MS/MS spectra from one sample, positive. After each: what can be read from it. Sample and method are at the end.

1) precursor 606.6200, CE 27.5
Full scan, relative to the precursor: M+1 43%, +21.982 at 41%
{"mz": [266.285,340.358,588.609,284.296,83.086,69.071,97.102,95.086,109.102,81.071,400.416,111.117,96.963], "ab": [1000,264,225,111,51,49,45,32,28,27,24,23,23], "ann": ["C18H36N+","","C40H78NO+","C18H38NO+","C6H11+","C5H9+","C7H13+","","","","","",""]}
The ion is C40H80NO2+. Class: Sphingolipids. Confidence 1.00. Observed at 15.5 min.

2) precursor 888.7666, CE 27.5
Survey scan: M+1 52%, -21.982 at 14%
{"mz": [95.086,81.071,135.117,121.102,109.102,575.505,67.055,83.086,589.483,69.071,97.102,601.521,123.117,261.222,149.133,591.499,93.071,107.086,573.488,111.117,163.149,147.117], "ab": [1000,977,653,615,612,551,520,517,466,414,412,406,383,373,332,322,269,261,253,213,199,187], "ann": ["C7H11+","C6H9+","","","C8H13+","C37H67O4+","C5H7+","C6H11+","","C5H9+","C7H13+","C39H69O4+","","C18H29O+","","","C7H9+","C8H11+","","C8H15+","C12H19+","C11H15+"]}
The ion is C55H102NO7+. Class: Glycerolipids. Confidence 0.92. Observed at 15.5 min.

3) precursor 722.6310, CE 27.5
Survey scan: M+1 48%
{"mz": [95.086,451.379,81.071,135.117,83.086,109.102,479.411,57.071,121.102,97.102,67.055,69.071,463.380,71.086,123.117,437.363,423.348,535.474,505.426,85.102,111.117,507.442], "ab": [1000,822,775,740,610,548,548,509,481,442,434,423,376,371,368,317,297,271,247,245,224,214], "ann": ["C7H11+","C28H51O4+","C6H9+","","C6H11+","C8H13+","C30H55O4+","C4H9+","","C7H13+","C5H7+","C5H9+","C29H51O4+","C5H11+","","","C26H47O4+","C34H63O4+","","C6H13+","C8H15+","C32H59O4+"]}
[M+NH4]+ of TG 41:2, C44H80O6 (rule-based lipid annotation). Sum composition; the individual chains are not resolved. Observed at 15.5 min.

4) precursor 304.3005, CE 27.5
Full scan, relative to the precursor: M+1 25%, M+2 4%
{"mz": [304.301,91.055,212.238,182.118,58.066,111.117,82.946,96.965,59.050,90.977,82.066,113.060], "ab": [1000,298,240,131,64,26,21,15,11,10,8,7], "ann": ["C21H38N+ precursor","C7H7+","C14H30N+","","C3H8N+","C8H15+","","","","","",""]}
[M]+ of C21H38N: Benzododecinium, CCCCCCCCCCCC[N+](C)(C)Cc1ccccc1, or an isomer much like it. Class: Benzene and substituted derivatives. Confidence 0.99. Observed at 15.5 min.
Possible structures for C21H38N [M]+ (probability): 0.99 Benzododecinium, CCCCCCCCCCCC[N+](C)(C)Cc1ccccc1; 0.01 none of these

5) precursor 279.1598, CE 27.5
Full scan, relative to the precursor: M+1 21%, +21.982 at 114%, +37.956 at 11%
{"mz": [149.024,209.081,57.071,191.071,80.949,95.086,81.071,167.034,96.964,101.060,107.086,109.102,87.045,71.086,67.055,121.102,149.096,219.211,90.977,93.070,83.086,261.222], "ab": [1000,251,184,184,132,73,68,61,48,48,44,43,42,42,41,37,32,29,28,27,25,25], "ann": ["C8H5O3+","C11H13O4+","C4H9+","C11H11O3+","","C7H11+","C6H9+","C8H7O4+","","C5H9O2+","C8H11+","C8H13+","C4H7O2+","C5H11+","C5H7+","","","","","","",""]}
C16H23O4+; most likely C16H22O4 as [M+H]+. No structure assigned. Class: Benzene and substituted derivatives. Confidence 0.96. Observed at 15.5 min.
Possible structures for C16H22O4 [M+H]+ (probability): 0.06 2-O-pentan-2-yl 1-O-propyl benzene-1,2-dicarboxylate, CCCOC(=O)c1ccccc1C(=O)OC(C)CCC; 0.04 Dibutyl phthalate, CCCCOC(=O)c1ccccc1C(=O)OCCCC; 0.03 Diisobutyl phthalate, CC(C)COC(=O)c1ccccc1C(=O)OCC(C)C; 0.87 none of these

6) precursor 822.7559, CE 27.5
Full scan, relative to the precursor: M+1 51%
{"mz": [549.489,95.086,523.473,577.521,109.102,81.071,71.086,57.071,83.086,97.102,85.102,123.117,69.071,161.133,121.102,67.055,135.117,265.253,111.117,96.965,551.506,137.133], "ab": [1000,735,671,544,523,486,459,424,373,336,319,282,269,260,231,230,188,188,186,162,135,117], "ann": ["C35H65O4+","C7H11+","C33H63O4+","C37H69O4+","C8H13+","C6H9+","C5H11+","C4H9+","C6H11+","C7H13+","C6H13+","","C5H9+","C12H17+","","C5H7+","","","C8H15+","","C35H67O4+",""]}
triacylglycerol; TG 48:1; C51H96O6; [M+NH4]+. Observed at 15.5 min.

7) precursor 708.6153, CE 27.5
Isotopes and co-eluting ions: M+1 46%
{"mz": [435.348,95.086,81.071,71.086,411.348,109.102,135.117,83.086,521.458,57.071,67.055,409.332,69.071,99.081,575.504,97.102,463.379,85.102,123.117,121.102,495.267,495.442], "ab": [1000,748,611,544,460,458,434,420,407,390,380,369,302,302,300,292,270,258,246,227,207,189], "ann": ["C27H47O4+","C7H11+","C6H9+","C5H11+","","C8H13+","","C6H11+","C33H61O4+","C4H9+","C5H7+","C25H45O4+","C5H9+","C6H11O+","","C7H13+","","C6H13+","","","","C31H59O4+"]}
Level 3: TG 40:2 | C43H78O6 | [M+NH4]+. Observed at 15.5 min.

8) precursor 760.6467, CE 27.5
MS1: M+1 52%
{"mz": [95.086,81.071,135.117,109.102,67.055,121.102,463.379,83.086,465.395,489.395,69.071,107.086,93.071,97.102,57.071,123.117,545.458,517.426,71.086,515.411,573.489,79.055], "ab": [1000,932,678,603,570,557,532,474,457,414,398,396,389,379,348,277,264,241,235,227,226,222], "ann": ["C7H11+","C6H9+","","C8H13+","C5H7+","","C29H51O4+","C6H11+","C29H53O4+","C31H53O4+","C5H9+","C8H11+","C7H9+","C7H13+","C4H9+","","C35H61O4+","C33H57O4+","C5H11+","C33H55O4+","C37H65O4+","C6H7+"]}
[M+NH4]+ of TG 44:4, C47H82O6 (rule-based lipid annotation). Observed at 15.5 min.

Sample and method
Species: Homo sapiens
Mass spectrometer: Thermo Q Exactive Orbitrap
Material: adipose tissue
Clinical group: healthy
Extract: hexane phase (neutral lipids)
Sample: sample source: Gluteal WAT; chromatography: Reversed phase; Thermo Accucore C18 (150 x 2.1mm,2.6um); extraction phase: HEX
Dataset: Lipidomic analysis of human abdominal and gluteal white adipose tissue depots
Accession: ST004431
